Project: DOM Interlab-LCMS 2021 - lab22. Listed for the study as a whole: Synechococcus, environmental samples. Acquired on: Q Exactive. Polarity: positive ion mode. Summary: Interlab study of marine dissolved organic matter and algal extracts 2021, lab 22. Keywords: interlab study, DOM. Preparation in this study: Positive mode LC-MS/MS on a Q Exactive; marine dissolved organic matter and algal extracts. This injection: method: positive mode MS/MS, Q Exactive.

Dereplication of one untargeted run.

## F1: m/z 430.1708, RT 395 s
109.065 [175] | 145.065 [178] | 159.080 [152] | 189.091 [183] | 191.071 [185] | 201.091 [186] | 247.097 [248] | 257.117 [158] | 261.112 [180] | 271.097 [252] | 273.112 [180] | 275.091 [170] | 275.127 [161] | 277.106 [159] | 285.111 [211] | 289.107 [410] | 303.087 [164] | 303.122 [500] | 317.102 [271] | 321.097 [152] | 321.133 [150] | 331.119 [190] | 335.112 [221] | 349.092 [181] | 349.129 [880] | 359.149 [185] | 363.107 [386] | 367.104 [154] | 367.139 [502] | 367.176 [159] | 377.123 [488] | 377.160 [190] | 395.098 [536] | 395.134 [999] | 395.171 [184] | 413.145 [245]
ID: C19H28NO10+; most likely C19H24O10 as [M+NH4]+. No structure assigned.
Peak assignments: 413.145 C19H25O10+ (loss of NH3) | 395.134 C19H23O9+ (loss of H2O + NH3) | 377.123 C19H21O8+ (loss of 2 H2O + NH3) | 367.139 C18H23O8+ (loss of CH5NO2) | 363.107 C18H19O8+ (loss of CH9NO2) | 349.129 C18H21O7+ (loss of CH7NO3) | 349.092 C17H17O8+ (loss of C2H11NO2) | 335.112 C17H19O7+ (loss of C2H9NO3) | 331.119 C18H19O6+ (loss of CH9NO4) | 321.133 C17H21O6+ | 321.097 C16H17O7+ | 317.102 C17H17O6+ | 303.122 C17H19O5+ | 303.087 C16H15O6+ | 289.107 C16H17O5+ | 285.111 C17H17O4+ | 275.127 C16H19O4+ | 273.112 C16H17O4+ | 271.097 C16H15O4+ | 261.112 C15H17O4+ | 257.117 C16H17O3+ | 247.097 C14H15O4+ | 201.091 C13H13O2+ | 191.071 C11H11O3+ | 189.091 C12H13O2+ | 159.080 C11H11O+ | 145.065 C10H9O+ | 109.065 C7H9O+

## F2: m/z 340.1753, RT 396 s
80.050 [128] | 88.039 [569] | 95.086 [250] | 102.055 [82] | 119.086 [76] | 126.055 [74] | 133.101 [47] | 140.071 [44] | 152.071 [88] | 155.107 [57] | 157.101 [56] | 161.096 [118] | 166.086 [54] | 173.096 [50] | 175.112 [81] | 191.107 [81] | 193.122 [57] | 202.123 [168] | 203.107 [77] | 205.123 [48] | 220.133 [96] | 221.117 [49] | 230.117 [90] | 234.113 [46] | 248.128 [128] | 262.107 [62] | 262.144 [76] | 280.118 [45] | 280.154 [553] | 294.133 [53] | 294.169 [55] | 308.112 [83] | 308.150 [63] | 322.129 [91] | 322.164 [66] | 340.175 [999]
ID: C17H26NO6+; most likely C17H25NO6 as [M+H]+. No structure assigned. Likely class: Carboxylic acids and derivatives.
Peak assignments: 340.175 C17H26NO6+ (precursor) | 322.164 C17H24NO5+ (loss of H2O) | 294.169 C16H24NO4+ (loss of CH2O2) | 294.133 C15H20NO5+ (loss of C2H6O) | 280.154 C15H22NO4+ (loss of C2H4O2) | 280.118 C14H18NO5+ (loss of C3H8O) | 262.144 C15H20NO3+ (loss of C2H6O3) | 262.107 C14H16NO4+ (loss of C3H10O2) | 248.128 C14H18NO3+ (loss of C3H8O3) | 234.113 C13H16NO3+ | 230.117 C14H16NO2+ | 221.117 C13H17O3+ | 220.133 C13H18NO2+ | 205.123 C13H17O2+ | 203.107 C13H15O2+ | 202.123 C13H16NO+ | 193.122 C12H17O2+ | 191.107 C12H15O2+ | 175.112 C12H15O+ | 173.096 C12H13O+ | 166.086 C9H12NO2+ | 161.096 C11H13O+ | 157.101 C12H13+ | 155.107 C9H15O2+ | 152.071 C8H10NO2+ | 140.071 C7H10NO2+ | 133.101 C10H13+ | 126.055 C6H8NO2+ | 119.086 C9H11+ | 102.055 C4H8NO2+ | 95.086 C7H11+ | 88.039 C3H6NO2+ | 80.050 C5H6N+

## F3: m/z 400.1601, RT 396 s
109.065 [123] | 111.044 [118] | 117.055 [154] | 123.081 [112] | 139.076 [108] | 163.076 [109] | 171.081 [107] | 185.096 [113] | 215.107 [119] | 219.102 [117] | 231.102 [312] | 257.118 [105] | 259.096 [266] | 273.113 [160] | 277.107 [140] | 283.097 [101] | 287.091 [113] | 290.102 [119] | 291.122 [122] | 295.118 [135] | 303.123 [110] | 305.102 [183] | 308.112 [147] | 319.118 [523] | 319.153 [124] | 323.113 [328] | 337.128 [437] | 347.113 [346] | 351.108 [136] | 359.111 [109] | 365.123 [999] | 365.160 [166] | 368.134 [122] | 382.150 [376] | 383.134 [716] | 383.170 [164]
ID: Composition C18H26NO9+; not identified further.
Peak assignments: 383.134 C18H23O9+ (loss of NH3) | 382.150 C18H24NO8+ (loss of H2O) | 368.134 C17H22NO8+ (loss of CH4O) | 365.123 C18H21O8+ (loss of H2O + NH3) | 351.108 C17H19O8+ (loss of CH7NO) | 347.113 C18H19O7+ (loss of 2 H2O + NH3) | 337.128 C17H21O7+ (loss of CH5NO2) | 323.113 C16H19O7+ (loss of C2H7NO2) | 319.118 C17H19O6+ (loss of CH7NO3) | 308.112 C15H18NO6+ (loss of C3H8O3) | 305.102 C16H17O6+ (loss of C2H9NO3) | 303.123 C17H19O5+ (loss of CH7NO4) | 295.118 C15H19O6+ | 291.122 C16H19O5+ | 290.102 C15H16NO5+ | 287.091 C16H15O5+ | 283.097 C17H15O4+ | 277.107 C15H17O5+ | 273.113 C16H17O4+ | 259.096 C15H15O4+ | 257.118 C16H17O3+ | 231.102 C14H15O3+ | 219.102 C13H15O3+ | 215.107 C14H15O2+ | 185.096 C13H13O+ | 171.081 C12H11O+ | 163.076 C10H11O2+ | 139.076 C8H11O2+ | 123.081 C8H11O+ | 117.055 C5H9O3+ | 111.044 C6H7O2+ | 109.065 C7H9O+

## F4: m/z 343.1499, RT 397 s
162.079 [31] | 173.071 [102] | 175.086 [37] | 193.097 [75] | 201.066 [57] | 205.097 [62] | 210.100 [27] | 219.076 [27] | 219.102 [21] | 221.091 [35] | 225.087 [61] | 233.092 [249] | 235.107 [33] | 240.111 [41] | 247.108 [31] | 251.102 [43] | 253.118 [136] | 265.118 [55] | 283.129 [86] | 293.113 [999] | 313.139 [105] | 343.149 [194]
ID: C15H23N2O7+; most likely C15H22N2O7 as [M+H]+. No structure assigned. Likely class: Carboxylic acids and derivatives.
Peak assignments: 343.149 C15H23N2O7+ (precursor) | 313.139 C14H21N2O6+ (loss of CH2O) | 293.113 C14H17N2O5+ (loss of CH6O2) | 283.129 C13H19N2O5+ (loss of C2H4O2) | 265.118 C13H17N2O4+ (loss of C2H6O3) | 253.118 C12H17N2O4+ (loss of C3H6O3) | 251.102 C12H15N2O4+ (loss of C3H8O3) | 233.092 C12H13N2O3+ | 225.087 C10H13N2O4+ | 205.097 C11H13N2O2+ | 193.097 C10H13N2O2+ | 173.071 C10H9N2O+

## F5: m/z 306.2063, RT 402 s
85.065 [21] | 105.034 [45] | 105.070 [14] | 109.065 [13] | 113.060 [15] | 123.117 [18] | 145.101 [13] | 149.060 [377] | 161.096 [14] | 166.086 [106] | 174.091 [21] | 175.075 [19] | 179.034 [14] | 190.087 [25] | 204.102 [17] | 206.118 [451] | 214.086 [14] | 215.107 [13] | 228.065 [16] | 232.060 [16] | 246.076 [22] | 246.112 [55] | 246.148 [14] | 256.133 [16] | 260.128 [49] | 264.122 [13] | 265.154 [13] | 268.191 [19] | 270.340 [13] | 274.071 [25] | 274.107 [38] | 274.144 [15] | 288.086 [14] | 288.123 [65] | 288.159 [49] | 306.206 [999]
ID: C18H28NO3+; most likely C18H27NO3 as [M+H]+. No structure assigned.
Chance of each structure for C18H27NO3 [M+H]+: CC1(C)CC(O)CC(C)(C)N1CCOC(=O)c1ccccc1 (in silico) (0.13) | none of these (0.87)
Peak assignments: 306.206 C18H28NO3+ (precursor) | 268.191 C15H26NO3+ (loss of C3H2) | 206.118 C12H16NO2+ | 190.087 C11H12NO2+ | 175.075 C11H11O2+ | 174.091 C11H12NO+ | 166.086 C9H12NO2+ | 149.060 C9H9O2+ | 105.034 C7H5O+ | 85.065 C5H9O+

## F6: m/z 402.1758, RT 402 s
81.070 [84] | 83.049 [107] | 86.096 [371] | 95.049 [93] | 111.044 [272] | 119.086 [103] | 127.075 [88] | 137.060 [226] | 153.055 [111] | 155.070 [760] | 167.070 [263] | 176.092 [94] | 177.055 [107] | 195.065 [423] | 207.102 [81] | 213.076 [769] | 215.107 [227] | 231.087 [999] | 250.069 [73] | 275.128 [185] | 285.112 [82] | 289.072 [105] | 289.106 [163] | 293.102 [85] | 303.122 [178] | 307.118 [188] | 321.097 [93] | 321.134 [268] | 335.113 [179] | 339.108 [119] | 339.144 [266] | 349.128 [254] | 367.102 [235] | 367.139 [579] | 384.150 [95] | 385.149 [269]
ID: Composition C18H28NO9+; not identified further.
Peak assignments: 385.149 C18H25O9+ (loss of NH3) | 367.139 C18H23O8+ (loss of H2O + NH3) | 349.128 C18H21O7+ (loss of 2 H2O + NH3) | 339.144 C17H23O7+ (loss of CH5NO2) | 339.108 C16H19O8+ (loss of C2H9NO) | 335.113 C17H19O7+ (loss of CH9NO2) | 321.134 C17H21O6+ (loss of CH7NO3) | 321.097 C16H17O7+ (loss of C2H11NO2) | 307.118 C16H19O6+ (loss of C2H9NO3) | 303.122 C17H19O5+ (loss of CH9NO4) | 293.102 C15H17O6+ | 289.072 C15H13O6+ | 285.112 C17H17O4+ | 275.128 C16H19O4+ | 231.087 C10H15O6+ | 215.107 C14H15O2+ | 213.076 C10H13O5+ | 207.102 C12H15O3+ | 195.065 C10H11O4+ | 177.055 C10H9O3+ | 176.092 C7H14NO4+ | 167.070 C9H11O3+ | 155.070 C8H11O3+ | 153.055 C8H9O3+ | 137.060 C8H9O2+ | 127.075 C7H11O2+ | 119.086 C9H11+ | 111.044 C6H7O2+ | 95.049 C6H7O+ | 83.049 C5H7O+ | 81.070 C6H9+

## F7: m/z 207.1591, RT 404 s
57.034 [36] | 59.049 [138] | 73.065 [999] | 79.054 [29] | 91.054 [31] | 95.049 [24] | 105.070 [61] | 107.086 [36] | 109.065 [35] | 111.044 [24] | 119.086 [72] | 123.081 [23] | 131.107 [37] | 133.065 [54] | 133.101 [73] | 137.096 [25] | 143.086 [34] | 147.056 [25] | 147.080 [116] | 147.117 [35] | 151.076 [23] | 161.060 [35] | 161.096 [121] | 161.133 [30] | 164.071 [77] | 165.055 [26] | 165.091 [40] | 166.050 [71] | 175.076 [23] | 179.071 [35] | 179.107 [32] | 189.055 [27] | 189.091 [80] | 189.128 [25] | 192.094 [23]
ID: C10H23O4+; most likely C10H22O4 as [M+H]+. No structure assigned. Likely class: Organooxygen compounds.
Peak assignments: 119.086 C9H11+ (loss of CH12O4) | 105.070 C8H9+ | 73.065 C4H9O+ | 59.049 C3H7O+

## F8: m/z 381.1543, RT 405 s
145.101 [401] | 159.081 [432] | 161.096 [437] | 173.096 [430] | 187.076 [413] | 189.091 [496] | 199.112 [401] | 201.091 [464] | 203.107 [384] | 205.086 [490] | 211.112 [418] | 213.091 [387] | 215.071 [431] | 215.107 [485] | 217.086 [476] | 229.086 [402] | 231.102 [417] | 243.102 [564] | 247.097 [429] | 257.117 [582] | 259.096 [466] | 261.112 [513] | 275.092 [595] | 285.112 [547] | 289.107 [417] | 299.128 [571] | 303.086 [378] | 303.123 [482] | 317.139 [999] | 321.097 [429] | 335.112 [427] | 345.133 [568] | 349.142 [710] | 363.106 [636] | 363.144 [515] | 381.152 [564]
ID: C19H25O8+; most likely C19H24O8 as [M+H]+. No structure assigned.
Peak assignments: 381.152 C19H25O8+ (precursor) | 363.144 C19H23O7+ (loss of H2O) | 345.133 C19H21O6+ (loss of 2 H2O) | 335.112 C17H19O7+ (loss of C2H6O) | 321.097 C16H17O7+ (loss of C3H8O) | 317.139 C18H21O5+ (loss of CH2O2 + H2O) | 303.123 C17H19O5+ (loss of C2H6O3) | 303.086 C16H15O6+ (loss of C3H10O2) | 299.128 C18H19O4+ (loss of CH6O4) | 289.107 C16H17O5+ (loss of C3H8O3) | 285.112 C17H17O4+ (loss of C2H8O4) | 275.092 C15H15O5+ | 261.112 C15H17O4+ | 259.096 C15H15O4+ | 257.117 C16H17O3+ | 247.097 C14H15O4+ | 243.102 C15H15O3+ | 231.102 C14H15O3+ | 229.086 C14H13O3+ | 217.086 C13H13O3+ | 215.107 C14H15O2+ | 215.071 C13H11O3+ | 213.091 C14H13O2+ | 211.112 C15H15O+ | 205.086 C12H13O3+ | 203.107 C13H15O2+ | 201.091 C13H13O2+ | 199.112 C14H15O+ | 189.091 C12H13O2+ | 187.076 C12H11O2+ | 173.096 C12H13O+ | 161.096 C11H13O+ | 159.081 C11H11O+ | 145.101 C11H13+

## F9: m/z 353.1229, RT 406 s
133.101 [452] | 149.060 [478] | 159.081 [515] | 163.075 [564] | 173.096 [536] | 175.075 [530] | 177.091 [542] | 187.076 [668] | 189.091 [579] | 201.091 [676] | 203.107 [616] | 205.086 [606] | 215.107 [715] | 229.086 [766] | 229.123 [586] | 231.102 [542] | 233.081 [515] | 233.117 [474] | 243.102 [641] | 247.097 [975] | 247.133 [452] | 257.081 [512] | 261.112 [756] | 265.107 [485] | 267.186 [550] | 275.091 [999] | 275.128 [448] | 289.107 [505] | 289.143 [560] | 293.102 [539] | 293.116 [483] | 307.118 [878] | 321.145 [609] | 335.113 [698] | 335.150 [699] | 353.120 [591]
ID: Composition C17H21O8+; not identified further.
Peak assignments: 353.120 C17H21O8+ (precursor) | 335.113 C17H19O7+ (loss of H2O) | 307.118 C16H19O6+ (loss of CH2O2) | 293.102 C15H17O6+ (loss of C2H4O2) | 289.107 C16H17O5+ (loss of CH2O2 + H2O) | 275.128 C16H19O4+ (loss of CH2O4) | 275.091 C15H15O5+ (loss of C2H6O3) | 265.107 C14H17O5+ (loss of C3H4O3) | 261.112 C15H17O4+ (loss of C2H4O4) | 257.081 C15H13O4+ (loss of C2H8O4) | 247.133 C15H19O3+ | 247.097 C14H15O4+ | 243.102 C15H15O3+ | 233.117 C14H17O3+ | 233.081 C13H13O4+ | 231.102 C14H15O3+ | 229.123 C15H17O2+ | 229.086 C14H13O3+ | 215.107 C14H15O2+ | 205.086 C12H13O3+ | 203.107 C13H15O2+ | 201.091 C13H13O2+ | 189.091 C12H13O2+ | 187.076 C12H11O2+ | 177.091 C11H13O2+ | 175.075 C11H11O2+ | 173.096 C12H13O+ | 163.075 C10H11O2+ | 159.081 C11H11O+ | 149.060 C9H9O2+ | 133.101 C10H13+

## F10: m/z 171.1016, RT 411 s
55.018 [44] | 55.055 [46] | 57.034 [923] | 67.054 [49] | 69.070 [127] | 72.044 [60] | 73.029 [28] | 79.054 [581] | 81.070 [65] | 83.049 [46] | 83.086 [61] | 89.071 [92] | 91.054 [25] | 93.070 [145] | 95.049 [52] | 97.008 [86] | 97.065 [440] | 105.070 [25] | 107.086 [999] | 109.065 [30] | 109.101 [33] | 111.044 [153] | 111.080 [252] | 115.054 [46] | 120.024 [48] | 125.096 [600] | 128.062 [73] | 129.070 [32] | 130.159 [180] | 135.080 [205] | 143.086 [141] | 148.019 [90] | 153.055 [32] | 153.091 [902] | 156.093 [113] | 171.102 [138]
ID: Composition C9H15O3+; not identified further.
Peak assignments: 171.102 C9H15O3+ (precursor) | 153.091 C9H13O2+ (loss of H2O) | 135.080 C9H11O+ (loss of 2 H2O) | 125.096 C8H13O+ (loss of CH2O2) | 111.080 C7H11O+ (loss of C2H4O2) | 111.044 C6H7O2+ (loss of C3H8O) | 107.086 C8H11+ (loss of CH2O2 + H2O) | 97.065 C6H9O+ (loss of C3H6O2) | 95.049 C6H7O+ (loss of C3H8O2) | 93.070 C7H9+ (loss of C2H6O3) | 83.086 C6H11+ (loss of C3H4O3) | 83.049 C5H7O+ (loss of C4H8O2) | 81.070 C6H9+ (loss of C3H6O3) | 79.054 C6H7+ (loss of C3H8O3) | 69.070 C5H9+ | 67.054 C5H7+ | 57.034 C3H5O+ | 55.055 C4H7+ | 55.018 C3H3O+

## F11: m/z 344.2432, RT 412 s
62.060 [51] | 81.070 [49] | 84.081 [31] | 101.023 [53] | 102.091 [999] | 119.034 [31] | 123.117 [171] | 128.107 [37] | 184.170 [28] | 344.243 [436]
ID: Composition C18H34NO5+; not identified further. Likely class: Fatty Acyls.
Peak assignments: 344.243 C18H34NO5+ (precursor) | 123.117 C9H15+ | 102.091 C5H12NO+ | 101.023 C4H5O3+ | 81.070 C6H9+ | 62.060 C2H8NO+

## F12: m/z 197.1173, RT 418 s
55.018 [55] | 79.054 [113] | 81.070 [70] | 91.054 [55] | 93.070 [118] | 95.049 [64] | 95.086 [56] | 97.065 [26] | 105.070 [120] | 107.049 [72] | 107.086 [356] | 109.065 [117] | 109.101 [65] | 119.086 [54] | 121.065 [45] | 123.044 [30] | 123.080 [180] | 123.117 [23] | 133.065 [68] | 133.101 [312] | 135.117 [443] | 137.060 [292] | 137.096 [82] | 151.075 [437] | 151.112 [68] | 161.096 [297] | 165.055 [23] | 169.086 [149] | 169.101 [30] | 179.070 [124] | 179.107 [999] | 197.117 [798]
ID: C11H16O3, [M+H]+: Loliolide or an isomer (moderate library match). CC1(C)CC(O)CC2(C)OC(=O)C=C12. Class: Organoheterocyclic compounds / Benzofurans.
Peak assignments: 197.117 C11H17O3+ (precursor) | 179.107 C11H15O2+ (loss of H2O) | 161.096 C11H13O+ (loss of 2 H2O) | 151.112 C10H15O+ (loss of CH2O2) | 151.075 C9H11O2+ (loss of C2H6O) | 137.096 C9H13O+ (loss of C2H4O2) | 137.060 C8H9O2+ (loss of C3H8O) | 135.117 C10H15+ (loss of CH2O3) | 133.101 C10H13+ (loss of CH2O2 + H2O) | 123.117 C9H15+ (loss of C2H2O3) | 123.080 C8H11O+ (loss of C3H6O2) | 123.044 C7H7O2+ (loss of C4H10O) | 121.065 C8H9O+ (loss of C3H8O2) | 119.086 C9H11+ (loss of C2H6O3) | 109.101 C8H13+ (loss of C3H4O3) | 109.065 C7H9O+ (loss of C4H8O2) | 107.086 C8H11+ (loss of C3H6O3) | 105.070 C8H9+ (loss of C3H8O3) | 95.086 C7H11+ | 95.049 C6H7O+ | 93.070 C7H9+ | 91.054 C7H7+ | 81.070 C6H9+ | 79.054 C6H7+

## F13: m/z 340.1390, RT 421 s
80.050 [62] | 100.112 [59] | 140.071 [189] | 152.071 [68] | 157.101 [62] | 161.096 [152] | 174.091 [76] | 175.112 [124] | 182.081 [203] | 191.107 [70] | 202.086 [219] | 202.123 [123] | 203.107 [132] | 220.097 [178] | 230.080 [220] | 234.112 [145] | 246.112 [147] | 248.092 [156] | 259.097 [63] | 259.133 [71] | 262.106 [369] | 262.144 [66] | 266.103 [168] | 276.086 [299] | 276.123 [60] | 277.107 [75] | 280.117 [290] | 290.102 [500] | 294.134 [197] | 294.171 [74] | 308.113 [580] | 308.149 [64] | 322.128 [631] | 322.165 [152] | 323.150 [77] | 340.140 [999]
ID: C16H22NO7+; most likely C16H21NO7 as [M+H]+. No structure assigned.
Peak assignments: 340.140 C16H22NO7+ (precursor) | 322.128 C16H20NO6+ (loss of H2O) | 308.113 C15H18NO6+ (loss of CH4O) | 294.134 C15H20NO5+ (loss of CH2O2) | 290.102 C15H16NO5+ (loss of CH6O2) | 277.107 C15H17O5+ (loss of CH5NO2) | 276.123 C15H18NO4+ (loss of CH2O2 + H2O) | 276.086 C14H14NO5+ (loss of C2H8O2) | 266.103 C13H16NO5+ (loss of C3H6O2) | 262.144 C15H20NO3+ (loss of CH2O4) | 259.097 C15H15O4+ (loss of CH7NO3) | 248.092 C13H14NO4+ (loss of C3H8O3) | 246.112 C14H16NO3+ (loss of C2H6O4) | 234.112 C13H16NO3+ | 230.080 C13H12NO3+ | 220.097 C12H14NO3+ | 203.107 C13H15O2+ | 202.123 C13H16NO+ | 202.086 C12H12NO2+ | 191.107 C12H15O2+ | 182.081 C9H12NO3+ | 175.112 C12H15O+ | 174.091 C11H12NO+ | 161.096 C11H13O+ | 157.101 C12H13+ | 152.071 C8H10NO2+ | 140.071 C7H10NO2+ | 100.112 C6H14N+ | 80.050 C5H6N+

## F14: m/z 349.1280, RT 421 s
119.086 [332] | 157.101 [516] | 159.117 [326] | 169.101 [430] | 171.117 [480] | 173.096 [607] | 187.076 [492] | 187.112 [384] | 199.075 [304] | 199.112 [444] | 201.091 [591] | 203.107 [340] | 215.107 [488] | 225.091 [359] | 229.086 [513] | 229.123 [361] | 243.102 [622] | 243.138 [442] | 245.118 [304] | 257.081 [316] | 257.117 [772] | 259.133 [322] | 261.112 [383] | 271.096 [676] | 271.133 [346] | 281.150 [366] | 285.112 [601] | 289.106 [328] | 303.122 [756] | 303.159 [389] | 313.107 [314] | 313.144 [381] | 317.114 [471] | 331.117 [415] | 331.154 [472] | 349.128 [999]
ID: Composition C18H21O7+; not identified further.
Peak assignments: 349.128 C18H21O7+ (precursor) | 331.117 C18H19O6+ (loss of H2O) | 313.107 C18H17O5+ (loss of 2 H2O) | 303.122 C17H19O5+ (loss of CH2O2) | 289.106 C16H17O5+ (loss of C2H4O2) | 285.112 C17H17O4+ (loss of CH2O2 + H2O) | 271.133 C17H19O3+ (loss of CH2O4) | 271.096 C16H15O4+ (loss of C2H6O3) | 261.112 C15H17O4+ (loss of C3H4O3) | 259.133 C16H19O3+ (loss of C2H2O4) | 257.117 C16H17O3+ (loss of C2H4O4) | 257.081 C15H13O4+ (loss of C3H8O3) | 245.118 C15H17O3+ | 243.138 C16H19O2+ | 243.102 C15H15O3+ | 229.123 C15H17O2+ | 229.086 C14H13O3+ | 225.091 C15H13O2+ | 215.107 C14H15O2+ | 203.107 C13H15O2+ | 201.091 C13H13O2+ | 199.112 C14H15O+ | 199.075 C13H11O2+ | 187.112 C13H15O+ | 187.076 C12H11O2+ | 173.096 C12H13O+ | 171.117 C13H15+ | 169.101 C13H13+ | 159.117 C12H15+ | 157.101 C12H13+ | 119.086 C9H11+

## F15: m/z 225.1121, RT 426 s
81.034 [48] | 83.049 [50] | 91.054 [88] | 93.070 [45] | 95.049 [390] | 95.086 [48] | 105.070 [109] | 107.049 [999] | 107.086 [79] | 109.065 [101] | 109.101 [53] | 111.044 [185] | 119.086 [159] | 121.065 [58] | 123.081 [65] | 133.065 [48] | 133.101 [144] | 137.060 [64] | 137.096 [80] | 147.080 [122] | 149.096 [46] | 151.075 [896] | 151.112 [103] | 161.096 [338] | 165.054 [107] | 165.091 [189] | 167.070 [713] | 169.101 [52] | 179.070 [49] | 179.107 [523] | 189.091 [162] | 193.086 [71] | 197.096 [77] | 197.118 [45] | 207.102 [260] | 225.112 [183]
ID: Composition C12H17O4+; not identified further.
Peak assignments: 225.112 C12H17O4+ (precursor) | 207.102 C12H15O3+ (loss of H2O) | 197.118 C11H17O3+ (loss of CO) | 193.086 C11H13O3+ (loss of CH4O) | 189.091 C12H13O2+ (loss of 2 H2O) | 179.107 C11H15O2+ (loss of CH2O2) | 179.070 C10H11O3+ (loss of C2H6O) | 167.070 C9H11O3+ (loss of C3H6O) | 165.091 C10H13O2+ (loss of C2H4O2) | 165.054 C9H9O3+ (loss of C3H8O) | 161.096 C11H13O+ (loss of CH2O2 + H2O) | 151.112 C10H15O+ (loss of C2H2O3) | 151.075 C9H11O2+ (loss of C3H6O2) | 149.096 C10H13O+ (loss of C2H4O3) | 147.080 C10H11O+ (loss of C2H6O3) | 137.096 C9H13O+ (loss of C3H4O3) | 137.060 C8H9O2+ (loss of C4H8O2) | 133.101 C10H13+ (loss of C2H4O4) | 133.065 C9H9O+ (loss of C3H8O3) | 123.081 C8H11O+ | 121.065 C8H9O+ | 119.086 C9H11+ | 111.044 C6H7O2+ | 109.101 C8H13+ | 109.065 C7H9O+ | 107.086 C8H11+ | 107.049 C7H7O+ | 105.070 C8H9+ | 95.086 C7H11+ | 95.049 C6H7O+ | 93.070 C7H9+ | 91.054 C7H7+ | 83.049 C5H7O+ | 81.034 C5H5O+

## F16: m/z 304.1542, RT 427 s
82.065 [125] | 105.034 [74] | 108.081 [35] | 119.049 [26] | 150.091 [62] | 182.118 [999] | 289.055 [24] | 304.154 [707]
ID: Cocaine, C17H21NO4, [M+H]+, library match (level 2). SMILES COC(=O)C1C(OC(=O)c2ccccc2)CC2CCC1N2C. Belongs to Benzene and substituted derivatives.
Peak assignments: 304.154 C17H22NO4+ (precursor) | 182.118 C10H16NO2+ from *C1CC2CCC(C1C(=O)OC)N2C | 150.091 C9H12NO+ | 119.049 C8H7O+ | 108.081 C7H10N+ | 105.034 C7H5O+ benzoyl | 82.065 C5H8N+

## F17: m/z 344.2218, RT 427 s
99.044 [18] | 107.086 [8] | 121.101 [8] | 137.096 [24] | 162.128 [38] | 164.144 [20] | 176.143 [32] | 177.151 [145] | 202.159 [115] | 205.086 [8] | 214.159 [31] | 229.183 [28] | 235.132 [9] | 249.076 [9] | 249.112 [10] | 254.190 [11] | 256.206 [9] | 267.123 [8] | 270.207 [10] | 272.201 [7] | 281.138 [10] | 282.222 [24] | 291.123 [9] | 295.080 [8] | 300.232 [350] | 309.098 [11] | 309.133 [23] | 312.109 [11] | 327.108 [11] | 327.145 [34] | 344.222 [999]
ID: Composition C21H30NO3+; not identified further. Likely class: Pyridines and derivatives.
Chance of each structure for C21H29NO3 [M+H]+: CCc1cc(CCC2(C3CCCC3)CC(=O)CC(=O)O2)cc(CC)n1 (0.30) | none of these (0.70)
Peak assignments: 344.222 C21H30NO3+ (precursor) | 300.232 C20H30NO+ (loss of CO2) | 282.222 C20H28N+ (loss of CH2O3) | 214.159 C15H20N+ | 202.159 C14H20N+ | 177.151 C12H19N+• | 176.143 C12H18N+ | 164.144 C11H18N+ | 162.128 C11H16N+ | 137.096 C9H13O+ | 99.044 C5H7O2+

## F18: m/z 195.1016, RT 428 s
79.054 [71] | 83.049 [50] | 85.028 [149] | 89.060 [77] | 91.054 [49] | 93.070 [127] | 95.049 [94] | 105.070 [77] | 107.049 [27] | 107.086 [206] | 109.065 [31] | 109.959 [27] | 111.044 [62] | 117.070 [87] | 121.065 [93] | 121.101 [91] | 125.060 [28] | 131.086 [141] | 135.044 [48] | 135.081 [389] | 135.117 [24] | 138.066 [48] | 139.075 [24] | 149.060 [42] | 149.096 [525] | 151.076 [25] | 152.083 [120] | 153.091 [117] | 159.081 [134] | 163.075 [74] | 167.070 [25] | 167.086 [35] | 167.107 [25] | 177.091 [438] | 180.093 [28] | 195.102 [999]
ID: Composition C11H15O3+; not identified further.
Peak assignments: 195.102 C11H15O3+ (precursor) | 177.091 C11H13O2+ (loss of H2O) | 167.107 C10H15O2+ (loss of CO) | 167.070 C9H11O3+ (loss of C2H4) | 163.075 C10H11O2+ (loss of CH4O) | 159.081 C11H11O+ (loss of 2 H2O) | 153.091 C9H13O2+ (loss of C2H2O) | 152.083 C9H12O2+• | 151.076 C9H11O2+ (loss of C2H4O) | 149.096 C10H13O+ (loss of CH2O2) | 149.060 C9H9O2+ (loss of C2H6O) | 139.075 C8H11O2+ (loss of C3H4O) | 135.081 C9H11O+ (loss of C2H4O2) | 135.044 C8H7O2+ (loss of C3H8O) | 131.086 C10H11+ (loss of CH2O2 + H2O) | 125.060 C7H9O2+ (loss of C4H6O) | 121.101 C9H13+ (loss of C2H2O3) | 121.065 C8H9O+ (loss of C3H6O2) | 117.070 C9H9+ (loss of C2H6O3) | 111.044 C6H7O2+ (loss of C5H8O) | 109.065 C7H9O+ (loss of C4H6O2) | 107.086 C8H11+ (loss of C3H4O3) | 107.049 C7H7O+ (loss of C4H8O2) | 105.070 C8H9+ (loss of C3H6O3) | 95.049 C6H7O+ | 93.070 C7H9+ | 91.054 C7H7+ | 85.028 C4H5O2+ | 83.049 C5H7O+ | 79.054 C6H7+
